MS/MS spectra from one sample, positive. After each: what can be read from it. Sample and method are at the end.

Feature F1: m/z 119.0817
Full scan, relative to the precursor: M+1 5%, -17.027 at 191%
# Strong (>25%)
102.0551 [C4H8NO2+ (loss of NH3)],56.0498 [C3H6N+ (loss of CH5NO2)]
# Weak (<25%)
119.0817 [C4H11N2O2+ (precursor)]
Which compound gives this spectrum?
Composition C4H11N2O2+; not identified further. Class: Carboxylic acids and derivatives. Confidence 1.00. It comes off at 9.7 min. Energy setting: 30.
Structure candidates for C4H10N2O2 [M+H]+, most likely first: N-(2-Aminoethyl)glycine, NCCNCC(=O)O (0.18); 2,4-Diaminobutyric acid, NCCC(N)C(=O)O (0.13); not listed (0.69)

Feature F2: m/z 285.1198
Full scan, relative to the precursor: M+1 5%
# Strong (>25%)
156.0769 [C6H10N3O2+ (loss of C5H7NO3)],110.0714 [C5H8N3+ (loss of C6H9NO5)]
# Weak (<25%)
267.1089 [C11H15N4O4+ (loss of H2O)]
What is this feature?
Likely formula C11H16N4O5 ([M+H]+, ion C11H17N4O5+). Class: Carboxylic acids and derivatives. Confidence 1.00. It comes off at 9.8 min. Energy setting: 30.
Structure candidates for C11H16N4O5 [M+H]+, most likely first: gamma-Glu-His, NC(CCC(=O)NC(Cc1cnc[nH]1)C(=O)O)C(=O)O (0.50); not listed (0.50)

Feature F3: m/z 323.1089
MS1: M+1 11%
# Strong (>25%)
130.0500 [C5H8NO3+ (loss of C6H11NO6)],270.0610 [C11H12NO7+ (loss of 2 H2O + NH3)],287.0876 [C11H15N2O7+ (loss of 2 H2O)],97.0285 [C5H5O2+],323.1088 [C11H19N2O9+ (precursor)],208.0606 [C10H10NO4+ (loss of CH9NO5)],84.0445 [C4H6NO+]
# Weak (<25%)
206.0449 [C10H8NO4+ (loss of CH11NO5)],305.0980 [C11H17N2O8+ (loss of H2O)],252.0506 [C11H10NO6+ (loss of H9NO3)],288.0712 [C11H14NO8+ (loss of H2O + NH3)],225.0872 [C10H13N2O4+ (loss of CH6O5)],142.0501 [C6H8NO3+ (loss of C5H11NO6)],224.0554 [C10H10NO5+ (loss of CH9NO4)]
Which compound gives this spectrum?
Composition C11H19N2O9+; not identified further. Class: Carboxylic acids and derivatives. Confidence 1.00. It comes off at 9.9 min. Energy setting: 30.

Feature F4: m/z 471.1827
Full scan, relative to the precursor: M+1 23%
# Strong (>25%)
225.0872 [C10H13N2O4+],208.0607 [C10H10NO4+],273.1085 [C11H17N2O6+ (loss of C6H14O7)],435.1614 [C17H27N2O11+ (loss of 2 H2O)],130.0500 [C5H8NO3+],291.1188 [C11H19N2O7+ (loss of C6H12O6)]
# Weak (<25%)
255.0977 [C11H15N2O5+],238.0711 [C11H12NO5+],417.1510 [C17H25N2O10+ (loss of 3 H2O)],453.1720 [C17H29N2O12+ (loss of H2O)],97.0286 [C5H5O2+],256.0814 [C11H14NO6+],220.0605 [C11H10NO4+],85.0285 [C4H5O2+]
Annotation?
Likely formula C17H30N2O13 ([M+H]+, ion C17H31N2O13+). Confidence 0.99. It comes off at 9.7 min. Energy setting: 30.
Structure candidates for C17H30N2O13 [M+H]+, most likely first: NC(=O)CCC(NCC1(O)OCC(O)C(OC2OC(CO)C(O)C(O)C2O)C1O)C(=O)O (0.05); NC(=O)CCC(NCC(=O)C(O)C(OC1OC(CO)C(O)C(O)C1O)C(O)CO)C(=O)O (in silico) (0.05); not listed (0.90)

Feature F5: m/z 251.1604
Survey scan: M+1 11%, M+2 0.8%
# Strong (>25%)
251.1607 [C10H23N2O5+ (precursor)],72.0809 [C4H10N+ (loss of C6H13NO5)],216.1233 [C10H18NO4+ (loss of H2O + NH3)],198.1127 [C10H16NO3+ (loss of 2 H2O + NH3)],215.1394 [C10H19N2O3+ (loss of 2 H2O)],233.1499 [C10H21N2O4+ (loss of H2O)]
# Weak (<25%)
234.1337 [C10H20NO5+ (loss of NH3)],70.0653 [C4H8N+ (loss of C6H15NO5)],89.1076 [C4H13N2+ (loss of C6H10O5)]
What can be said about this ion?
Likely formula C10H22N2O5 ([M+H]+, ion C10H23N2O5+). Class: Organooxygen compounds. Confidence 1.00. It comes off at 9.8 min. Energy setting: 30.
Structure candidates for C10H22N2O5 [M+H]+, most likely first: NCCCCNCC(=O)C(O)C(O)C(O)CO (in silico) (0.05); NCCCCNC1C(O)OC(CO)C(O)C1O (in silico) (0.04); NCCCCNCC1(O)OC(CO)C(O)C1O (in silico) (0.04); NCCCCNC(C=O)C(O)C(O)C(O)CO (in silico) (0.03); not listed (0.84)

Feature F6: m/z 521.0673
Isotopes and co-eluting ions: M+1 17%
# Strong (>25%)
98.9843 [H4O4P+],127.0390 [C6H7O3+],243.0266 [C6H12O8P+]
# Weak (<25%)
207.0056 [C6H8O6P+],225.0160 [C6H10O7P+],109.0285 [C6H5O2+],85.0284 [C4H5O2+],261.0374 [C6H14O9P+],184.0735
Identity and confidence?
Composition C12H27O18P2+; not identified further. Class: Organooxygen compounds. Confidence 0.99. It comes off at 9.7 min. Energy setting: 30.

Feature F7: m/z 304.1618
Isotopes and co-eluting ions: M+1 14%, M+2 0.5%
# Strong (>25%)
304.1614 [C11H22N5O5+ (precursor)],175.1191 [C6H15N4O2+ (loss of C5H7NO3)],286.1468
# Weak (<25%)
185.0922 [C8H13N2O3+ (loss of C3H9N3O2)],116.0707 [C5H10NO2+ (loss of C6H12N4O3)],158.0925 [C6H12N3O2+ (loss of C5H10N2O3)],70.0653 [C4H8N+],60.0559,114.1027 [C5H12N3+ (loss of C6H10N2O5)],268.1409 [C11H18N5O3+ (loss of 2 H2O)],183.1129 [C9H15N2O2+ (loss of C2H7N3O3)],287.1352 [C11H19N4O5+ (loss of NH3)],112.0871 [C5H10N3+ (loss of C6H12N2O5)],114.0551 [C5H8NO2+ (loss of C6H14N4O3)]
What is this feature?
Likely formula C11H21N5O5 ([M+H]+, ion C11H22N5O5+). Class: Carboxylic acids and derivatives. Confidence 0.98. It comes off at 9.8 min. Energy setting: 30.
Structure candidates for C11H21N5O5 [M+H]+, most likely first: gamma-Glutamylarginine, N=C(N)NCCCC(NC(=O)CCC(N)C(=O)O)C(=O)O (0.14); N=C(N)NCCCC(NC(CCC(N)=O)C(=O)O)C(=O)O (in silico) (0.11); not listed (0.75)

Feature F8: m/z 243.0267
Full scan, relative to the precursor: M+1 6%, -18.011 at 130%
# Strong (>25%)
98.9843 [H4O4P+ (loss of C6H8O4)],127.0391 [C6H7O3+ (loss of H5O5P)]
# Weak (<25%)
85.0285 [C4H5O2+ (loss of C2H7O6P)],109.0285 [C6H5O2+ (loss of H7O6P)],69.0337 [C4H5O+ (loss of C2H7O7P)],81.0337 [C5H5O+ (loss of CH7O7P)],99.0441 [C5H7O2+ (loss of CH5O6P)]
Which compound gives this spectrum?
Composition C6H12O8P+; not identified further. Class: Organooxygen compounds. Confidence 1.00. It comes off at 9.7 min. Energy setting: 30.

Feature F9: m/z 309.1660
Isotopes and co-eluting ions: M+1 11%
# Strong (>25%)
225.1231 [C11H17N2O3+ (loss of CH8O4)],128.0707 [C6H10NO2+ (loss of C6H15NO5)],309.1654 [C12H25N2O7+ (precursor)],273.1078,273.1441 [C12H21N2O5+ (loss of 2 H2O)],84.0809 [C5H10N+],225.0866 [C10H13N2O4+ (loss of C2H12O3)],130.0864 [C6H12NO2+ (loss of C6H13NO5)],291.1548 [C12H23N2O6+ (loss of H2O)],208.0607,130.0501 [C5H8NO3+ (loss of C7H17NO4)]
# Weak (<25%)
291.1181,97.0286 [C5H5O2+],81.0337 [C5H5O+]
What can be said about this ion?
Likely formula C12H24N2O7 ([M+H]+, ion C12H25N2O7+). Confidence 0.96. It comes off at 9.9 min. Energy setting: 30.
Structure candidates for C12H24N2O7 [M+H]+, most likely first: fructosyl-lysine, NC(CCCCNCC(=O)C(O)C(O)C(O)CO)C(=O)O (0.27); e-Fructoselysine, NC(CCCCNCC1(O)OC(CO)C(O)C1O)C(=O)O (0.04); not listed (0.69)

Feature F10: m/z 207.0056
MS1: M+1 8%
# Strong (>25%)
109.0285 [C6H5O2+ (loss of H3PO4)],81.0336 [C5H5O+ (loss of CH3O5P)],127.0391 [C6H7O3+ (loss of HPO3)],53.0390 [C4H5+ (loss of C2H3O6P)],99.0441 [C5H7O2+ (loss of CHO4P)],207.0054 [C6H8O6P+ (precursor)],98.9843 [H4O4P+ (loss of C6H4O2)]
# Weak (<25%)
179.0106 [C5H8O5P+ (loss of CO)]
Identity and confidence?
Composition C6H8O6P+; not identified further. Confidence 1.00. It comes off at 9.7 min. Energy setting: 30.

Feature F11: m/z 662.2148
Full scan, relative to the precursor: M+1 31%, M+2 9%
# Strong (>25%)
171.0653 [C8H11O4+],85.0285 [C4H5O2+],305.0870 [C12H17O9+],83.0492 [C5H7O+],111.0441 [C6H7O2+],157.0497 [C7H9O4+],71.0129 [C3H3O2+],287.0765 [C12H15O8+],259.0816 [C11H15O7+]
# Weak (<25%)
129.0547 [C6H9O3+],241.0707 [C11H13O6+],189.0760 [C8H13O5+],117.0184 [C4H5O4+],71.0493 [C4H7O+]
What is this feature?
Likely formula C24H36O20 ([M+NH4]+, ion C24H40NO20+). Class: Organooxygen compounds. Confidence 0.93. It comes off at 9.8 min. Energy setting: 30.

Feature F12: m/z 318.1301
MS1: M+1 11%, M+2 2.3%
# Strong (>25%)
190.0977 [C10H12N3O+ (loss of C2H8O6)],238.1189 [C11H16N3O3+ (loss of CH4O4)],156.0771 [C6H10N3O2+ (loss of C6H10O5)],95.0605 [C5H7N2+],282.1089 [C12H16N3O5+ (loss of 2 H2O)]
# Weak (<25%)
300.1194 [C12H18N3O6+ (loss of H2O)],220.1083 [C11H14N3O2+ (loss of CH6O5)],318.1302 [C12H20N3O7+ (precursor)],110.0714 [C5H8N3+],256.1294 [C11H18N3O4+ (loss of CH2O3)],81.0337 [C5H5O+],202.0978 [C11H12N3O+ (loss of CH8O6)],124.0871 [C6H10N3+ (loss of C6H10O7)],194.0925 [C9H12N3O2+ (loss of C3H8O5)]
Annotation?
Likely formula C12H19N3O7 ([M+H]+, ion C12H20N3O7+). Class: Carboxylic acids and derivatives. Confidence 0.99. It comes off at 9.7 min. Energy setting: 30.
Structure candidates for C12H19N3O7 [M+H]+, most likely first: <small>D</small>-Fructose-<small>L</small>-histidine, O=C(O)C(Cc1cnc[nH]1)NCC(=O)C(O)C(O)C(O)CO (0.20); N-(1-Deoxy-1-fructosyl)histidine, O=C(O)C(Cc1c[nH]cn1)NCC1(O)OC(CO)C(O)C1O (0.12); O=C(O)C(Cc1cnc[nH]1)NCC1(O)OCC(O)C(O)C1O (0.05); not listed (0.63)

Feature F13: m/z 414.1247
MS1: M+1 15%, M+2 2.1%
# Strong (>25%)
216.0506 [C8H10NO6+ (loss of C6H14O7)],234.0611 [C8H12NO7+ (loss of C6H12O6)],154.0499 [C7H8NO3+]
# Weak (<25%)
97.0286 [C5H5O2+],85.0285 [C4H5O2+],252.0717 [C8H14NO8+ (loss of C6H10O5)],108.0445 [C6H6NO+],188.0556 [C7H10NO5+],127.0391 [C6H7O3+],396.1130 [C14H22NO12+ (loss of H2O)],170.0451 [C7H8NO4+],145.0496 [C6H9O4+],414.1240 [C14H24NO13+ (precursor)],198.0400 [C8H8NO5+]
Best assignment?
Likely formula C14H23NO13 ([M+H]+, ion C14H24NO13+). Confidence 0.93. It comes off at 10.0 min. Energy setting: 30.
Structure candidates for C14H23NO13 [M+H]+, most likely first: O=C(O)CNC(=O)C1OC(O)C(O)C(O)C1OC1OC(CO)C(O)C(O)C1O (in silico) (0.06); O=C(O)CNC(=O)C1OC(O)C(OC2OC(CO)C(O)C(O)C2O)C(O)C1O (in silico) (0.05); not listed (0.89)

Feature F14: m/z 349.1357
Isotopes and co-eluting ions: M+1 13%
# Strong (>25%)
175.1191 [C6H15N4O2+ (loss of C6H6O6)],116.0707 [C5H10NO2+],331.1252 [C12H19N4O7+ (loss of H2O)],70.0653 [C4H8N+],349.1341 [C12H21N4O8+ (precursor)],216.0619 [C7H10N3O5+ (loss of C5H11NO3)]
# Weak (<25%)
259.1033 [C9H15N4O5+ (loss of C3H6O3)],268.0930 [C11H14N3O5+ (loss of CH7NO3)],196.0718 [C8H10N3O3+ (loss of C4H11NO5)],241.0938 [C9H13N4O4+ (loss of C3H8O4)],144.0403 [C4H6N3O3+],313.1150 [C12H17N4O6+ (loss of 2 H2O)],60.0559,213.0986 [C8H13N4O3+ (loss of C4H8O5)]
Identity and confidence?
Likely formula C12H20N4O8 ([M+H]+, ion C12H21N4O8+). Class: Carboxylic acids and derivatives. Confidence 0.95. It comes off at 9.9 min. Energy setting: 30.

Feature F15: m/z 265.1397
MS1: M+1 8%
# Strong (>25%)
116.0707 [C5H10NO2+ (loss of C5H11NO4)],265.1396 [C10H21N2O6+ (precursor)],229.1185 [C10H17N2O4+ (loss of 2 H2O)],70.0653 [C4H8N+ (loss of C6H13NO6)],114.0551 [C5H8NO2+ (loss of C5H13NO4)]
# Weak (<25%)
98.0601 [C5H8NO+ (loss of C5H13NO5)],130.0500 [C5H8NO3+ (loss of C5H13NO3)],247.1293 [C10H19N2O5+ (loss of H2O)],132.0545,211.1079 [C10H15N2O3+ (loss of 3 H2O)],132.0658 [C5H10NO3+ (loss of C5H11NO3)],247.1006,230.1024 [C10H16NO5+ (loss of H2O + NH3)],131.0536
Identity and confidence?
Likely formula C10H20N2O6 ([M+H]+, ion C10H21N2O6+). Class: Carboxylic acids and derivatives. Confidence 0.95. It comes off at 9.8 min. Energy setting: 30.

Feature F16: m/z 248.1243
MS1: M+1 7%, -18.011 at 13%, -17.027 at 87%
# Strong (>25%)
119.0816 [C4H11N2O2+ (loss of C5H7NO3)],102.0551 [C4H8NO2+ (loss of C5H10N2O3)],230.1137 [C9H16N3O4+ (loss of H2O)],56.0498 [C3H6N+ (loss of C6H12N2O5)],231.0977 [C9H15N2O5+ (loss of NH3)]
# Weak (<25%)
214.0711,185.0923 [C8H13N2O3+ (loss of CH5NO2)],130.0500 [C5H8NO3+ (loss of C4H10N2O2)],173.0922 [C7H13N2O3+ (loss of C2H5NO2)],248.1247 [C9H18N3O5+ (precursor)],129.1022 [C6H13N2O+ (loss of C3H5NO4)],101.0711 [C4H9N2O+ (loss of C5H9NO4)],84.0809 [C5H10N+ (loss of C4H8N2O5)],147.1130 [C6H15N2O2+ (loss of C3H3NO3)]
Which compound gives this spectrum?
Likely formula C9H17N3O5 ([M+H]+, ion C9H18N3O5+). Class: Carboxylic acids and derivatives. Confidence 0.99. It comes off at 9.7 min. Energy setting: 30.

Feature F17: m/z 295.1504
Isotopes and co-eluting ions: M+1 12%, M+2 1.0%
# Strong (>25%)
295.1500 [C11H23N2O7+ (precursor)],116.0707 [C5H10NO2+ (loss of C6H13NO5)],259.1289 [C11H19N2O5+ (loss of 2 H2O)],70.0653 [C4H8N+],277.1393 [C11H21N2O6+ (loss of H2O)]
# Weak (<25%)
211.1078 [C10H15N2O3+ (loss of CH8O4)],114.0551 [C5H8NO2+ (loss of C6H15NO5)],144.0657 [C6H10NO3+ (loss of C5H13NO4)],162.0765 [C6H12NO4+ (loss of C5H11NO3)],242.1023 [C11H16NO5+ (loss of 2 H2O + NH3)],211.0724 [C9H11N2O4+ (loss of C2H12O3)],260.1126 [C11H18NO6+ (loss of H2O + NH3)],259.0944,128.0707 [C6H10NO2+ (loss of C5H13NO5)]
Best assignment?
Likely formula C11H22N2O7 ([M+H]+, ion C11H23N2O7+). Class: Carboxylic acids and derivatives. Confidence 0.99. It comes off at 10.0 min. Energy setting: 30.
Structure candidates for C11H22N2O7 [M+H]+, most likely first: NC(CCCNCC(=O)C(O)C(O)C(O)CO)C(=O)O (in silico) (0.11); NCCCC(NCC(=O)C(O)C(O)C(O)CO)C(=O)O (0.06); not listed (0.83)

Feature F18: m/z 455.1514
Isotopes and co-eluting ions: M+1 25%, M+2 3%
# Strong (>25%)
81.0336 [C5H5O+],225.0870 [C10H13N2O4+],208.0605 [C10H10NO4+],179.0816 [C9H11N2O2+],180.0657 [C9H10NO3+],130.0499 [C5H8NO3+]
# Weak (<25%)
419.1296 [C16H23N2O11+ (loss of 2 H2O)],437.1399 [C16H25N2O12+ (loss of H2O)],226.0714 [C10H12NO5+],455.1528 [C16H27N2O13+ (precursor)],164.0705 [C9H10NO2+],162.0551 [C9H8NO2+],125.0709 [C6H9N2O+],84.0445 [C4H6NO+]
Annotation?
Composition C16H27N2O13+; not identified further. This ion alone may not settle the call. Confidence 0.90. It comes off at 10.0 min. Energy setting: 30.

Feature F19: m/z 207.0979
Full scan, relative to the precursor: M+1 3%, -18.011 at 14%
# Strong (>25%)
189.0871 [C7H13N2O4+ (loss of H2O)],118.0499 [C4H8NO3+ (loss of C3H7NO2)],102.0551 [C4H8NO2+ (loss of C3H7NO3)],207.0977 [C7H15N2O5+ (precursor)],143.0816 [C6H11N2O2+ (loss of CH2O2 + H2O)]
# Weak (<25%)
109.0285 [C6H5O2+ (loss of CH10N2O3)],56.0498 [C3H6N+ (loss of C4H9NO5)],74.0602 [C3H8NO+ (loss of C4H7NO4)],171.0764 [C7H11N2O3+ (loss of 2 H2O)],81.0336 [C5H5O+ (loss of C2H10N2O4)],106.0500 [C3H8NO3+ (loss of C4H7NO2)],161.0920 [C6H13N2O3+ (loss of CH2O2)],127.0392 [C6H7O3+ (loss of CH8N2O2)],60.0447 [C2H6NO+ (loss of C5H9NO4)]
Annotation?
Likely formula C7H14N2O5 ([M+H]+, ion C7H15N2O5+). Class: Carboxylic acids and derivatives. Confidence 1.00. It comes off at 9.8 min. Energy setting: 30.
Structure candidates for C7H14N2O5 [M+H]+, most likely first: NC(CCNC(CO)C(=O)O)C(=O)O (in silico) (0.16); 2-amino-4-[(2S)-2-amino-3-hydroxypropanoyl]oxybutanoic acid, NC(CCOC(=O)C(N)CO)C(=O)O (0.08); not listed (0.76)

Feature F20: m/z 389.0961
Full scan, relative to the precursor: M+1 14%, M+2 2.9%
# Strong (>25%)
238.0712,220.0606,353.0746 [C11H18N2O9P+ (loss of 2 H2O)],192.0657 [C10H10NO3+ (loss of CH12NO8P)],176.0708 [C10H10NO2+],126.0551 [C6H8NO2+],110.0602 [C6H8NO+],191.0816 [C10H11N2O2+ (loss of CH11O9P)]
# Weak (<25%)
255.0975,237.0874,389.0952 [C11H22N2O11P+ (precursor)],148.0759 [C9H10NO+],130.0499 [C5H8NO3+],226.0479 [C6H13NO6P+ (loss of C5H9NO5)]
Identity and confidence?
Likely formula C11H21N2O11P ([M+H]+, ion C11H22N2O11P+). Confidence 0.95. It comes off at 9.9 min. Energy setting: 30.
Structure candidates for C11H21N2O11P [M+H]+, most likely first: NC(=O)CCC(NCC(=O)C(O)C(O)C(O)COP(=O)(O)O)C(=O)O (in silico) (0.11); NC(=O)CCC(N)C(=O)OCC(=O)C(O)C(O)C(O)COP(=O)(O)O (0.04); not listed (0.85)

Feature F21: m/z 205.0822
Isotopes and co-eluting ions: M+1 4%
# Strong (>25%)
72.0445 [C3H6NO+ (loss of C4H7NO4)],159.0766 [C6H11N2O3+ (loss of CH2O2)]
# Weak (<25%)
142.0501 [C6H8NO3+ (loss of CH5NO2)],130.0502 [C5H8NO3+ (loss of C2H5NO2)],146.0449 [C5H8NO4+ (loss of C2H5NO)],205.0812 [C7H13N2O5+ (precursor)],139.0586,160.0610 [C6H10NO4+ (loss of CH3NO)],114.0552 [C5H8NO2+ (loss of C2H5NO3)]
Identity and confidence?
Likely formula C7H12N2O5 ([M+H]+, ion C7H13N2O5+). Class: Carboxylic acids and derivatives. Confidence 0.96. It comes off at 9.8 min. Energy setting: 30.
Structure candidates for C7H12N2O5 [M+H]+, most likely first: O=CNCCN(CC(=O)O)CC(=O)O (in silico) (0.06); 5-amino-2-(carboxymethylamino)-5-oxopentanoic acid, NC(=O)CCC(NCC(=O)O)C(=O)O (0.05); not listed (0.89)

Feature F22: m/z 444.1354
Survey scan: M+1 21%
# Strong (>25%)
246.0610 [C9H12NO7+ (loss of C6H14O7)],264.0717 [C9H14NO8+ (loss of C6H12O6)],171.0527 [C7H9NO4+•],130.0500 [C5H8NO3+],85.0285 [C4H5O2+],97.0286 [C5H5O2+],282.0822 [C9H16NO9+ (loss of C6H10O5)]
# Weak (<25%)
184.0606 [C8H10NO4+],88.0394 [C3H6NO2+],444.1347 [C15H26NO14+ (precursor)],228.0505 [C9H10NO6+],127.0391 [C6H7O3+],200.0556 [C8H10NO5+],106.0500 [C3H8NO3+]
What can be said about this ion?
Likely formula C15H25NO14 ([M+H]+, ion C15H26NO14+). Confidence 0.95. It comes off at 10.0 min. Energy setting: 30.

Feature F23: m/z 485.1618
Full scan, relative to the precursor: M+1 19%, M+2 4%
# Strong (>25%)
208.0605 [C10H10NO4+],130.0499 [C5H8NO3+],270.0609,287.0874 [C11H15N2O7+ (loss of C6H14O7)],97.0285 [C5H5O2+],225.0870 [C10H13N2O4+],323.1085 [C11H19N2O9+ (loss of C6H10O5)],485.1614 [C17H29N2O14+ (precursor)],84.0445 [C4H6NO+]
# Weak (<25%)
81.0335 [C5H5O+],449.1404 [C17H25N2O12+ (loss of 2 H2O)],252.0503 [C11H10NO6+],85.0284 [C4H5O2+],162.0550 [C9H8NO2+]
Identity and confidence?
Likely formula C17H28N2O14 ([M+H]+, ion C17H29N2O14+). Confidence 0.91. It comes off at 9.9 min. Energy setting: 30.

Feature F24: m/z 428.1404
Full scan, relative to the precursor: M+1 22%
# Strong (>25%)
248.0768 [C9H14NO7+ (loss of C6H12O6)],230.0663 [C9H12NO6+ (loss of C6H14O7)],168.0658 [C8H10NO3+],202.0713 [C8H12NO5+]
# Weak (<25%)
266.0876 [C9H16NO8+ (loss of C6H10O5)],85.0285 [C4H5O2+],220.0819 [C8H14NO6+],136.0618,122.0602 [C7H8NO+],428.1398 [C15H26NO13+ (precursor)],184.0605 [C8H10NO4+],97.0286 [C5H5O2+],127.0392 [C6H7O3+],410.1306 [C15H24NO12+ (loss of H2O)]
Best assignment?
Likely formula C15H25NO13 ([M+H]+, ion C15H26NO13+). Confidence 0.96. It comes off at 9.8 min. Energy setting: 30.

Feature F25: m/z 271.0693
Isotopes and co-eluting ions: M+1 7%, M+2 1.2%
# Strong (>25%)
173.0923 [C7H13N2O3+ (loss of H3PO4)],271.0693 [C7H16N2O7P+ (precursor)],142.0266 [C2H9NO4P+ (loss of C5H7NO3)],127.0867 [C6H11N2O+ (loss of CH5O6P)]
# Weak (<25%)
156.0656,110.0602 [C6H8NO+ (loss of CH8NO6P)],208.0372 [C6H11NO5P+ (loss of CH5NO2)],254.0426 [C7H13NO7P+ (loss of NH3)]
Identity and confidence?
Likely formula C7H15N2O7P ([M+H]+, ion C7H16N2O7P+). Class: Carboxylic acids and derivatives. Confidence 1.00. It comes off at 9.8 min. Energy setting: 30.
Structure candidates for C7H15N2O7P [M+H]+, most likely first: NC(CCC(=O)NCCOP(=O)(O)O)C(=O)O (in silico) (0.18); NC(=O)CCC(NCCOP(=O)(O)O)C(=O)O (in silico) (0.04); not listed (0.78)

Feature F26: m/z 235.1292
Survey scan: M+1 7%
# Strong (>25%)
116.0708 [C5H10NO2+ (loss of C4H9NO3)],70.0653 [C4H8N+ (loss of C5H11NO5)],235.1293 [C9H19N2O5+ (precursor)]
# Weak (<25%)
217.1179 [C9H17N2O4+ (loss of H2O)],114.0553 [C5H8NO2+ (loss of C4H11NO3)],199.1082 [C9H15N2O3+ (loss of 2 H2O)],72.0810 [C4H10N+ (loss of C5H9NO5)],102.0552 [C4H8NO2+ (loss of C5H11NO3)]
Annotation?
Composition C9H19N2O5+; not identified further. Class: Carboxylic acids and derivatives. Confidence 1.00. It comes off at 9.7 min. Energy setting: 30.

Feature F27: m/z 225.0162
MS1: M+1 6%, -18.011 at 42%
# Strong (>25%)
127.0391 [C6H7O3+ (loss of H3PO4)],109.0285 [C6H5O2+ (loss of H5O5P)]
# Weak (<25%)
69.0337 [C4H5O+ (loss of C2H5O6P)],98.9843 [H4O4P+ (loss of C6H6O3)],99.0442 [C5H7O2+ (loss of CH3O5P)],81.0336 [C5H5O+ (loss of CH5O6P)]
Annotation?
Composition C6H10O7P+; not identified further. Confidence 1.00. It comes off at 9.7 min. Energy setting: 30.

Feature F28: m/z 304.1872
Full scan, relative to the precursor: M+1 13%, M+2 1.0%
# Strong (>25%)
304.1870 [C13H26N3O5+ (precursor)]
# Weak (<25%)
84.0809 [C5H10N+],130.0864 [C6H12NO2+ (loss of C7H14N2O3)],189.1599 [C9H21N2O2+ (loss of C4H5NO3)],60.0811 [C3H10N+],245.1135 [C10H17N2O5+ (loss of C3H9N)],185.0922 [C8H13N2O3+ (loss of C5H13NO2)],88.0394 [C3H6NO2+],243.1707 [C12H23N2O3+ (loss of CH3NO2)],142.0977 [C6H12N3O+ (loss of C7H14O4)],287.1969,286.1396,72.0809 [C4H10N+],199.1079 [C9H15N2O3+ (loss of C4H11NO2)]
Identity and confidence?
Best ion formula, uncertain: C13H26N3O5+. Confidence 0.81. It comes off at 9.6 min. Energy setting: 30.

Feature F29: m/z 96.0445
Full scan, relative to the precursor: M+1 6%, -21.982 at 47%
# Strong (>25%)
96.0445 [C5H6NO+ (precursor)]
# Weak (<25%)
68.0496 [C4H6N+ (loss of CO)],69.0337 [C4H5O+ (loss of HCN)]
What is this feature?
Likely formula C5H5NO ([M+H]+, ion C5H6NO+). Confidence 0.93. It comes off at 9.9 min. Energy setting: 30.

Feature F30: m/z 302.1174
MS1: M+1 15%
# Strong (>25%)
152.0707 [C8H10NO2+ (loss of C4H10N2O2S)],273.0906 [C11H17N2O4S+ (loss of CH3N)],302.1159 [C12H20N3O4S+ (precursor)],285.0908 [C12H17N2O4S+ (loss of NH3)]
# Weak (<25%)
164.0708 [C9H10NO2+ (loss of C3H10N2O2S)],186.0585 [C8H12NO2S+ (loss of C4H8N2O2)],114.0551 [C5H8NO2+ (loss of C7H12N2O2S)],115.0504 [C4H7N2O2+ (loss of C8H13NO2S)],181.0972 [C9H13N2O2+ (loss of C3H7NO2S)],87.0554 [C3H7N2O+],267.0798 [C12H15N2O3S+ (loss of H2O + NH3)],130.1424,129.1385 [C7H17N2+ (loss of C5H3NO4S)],168.0479 [C8H10NOS+ (loss of C4H10N2O3)]
What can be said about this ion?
Likely formula C12H19N3O4S ([M+H]+, ion C12H20N3O4S+). Class: Pyridines and derivatives. Confidence 0.94. It comes off at 9.8 min. Energy setting: 30.

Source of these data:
Organism or sample type: Arabidopsis thaliana
Acquired on: Thermo Q Exactive HF hybrid Orbitrap
Material: plant tissue
Method: HILIC amide, positive mode
Dataset: Arabidopsis Nit1 knockout metabolomics
Accession: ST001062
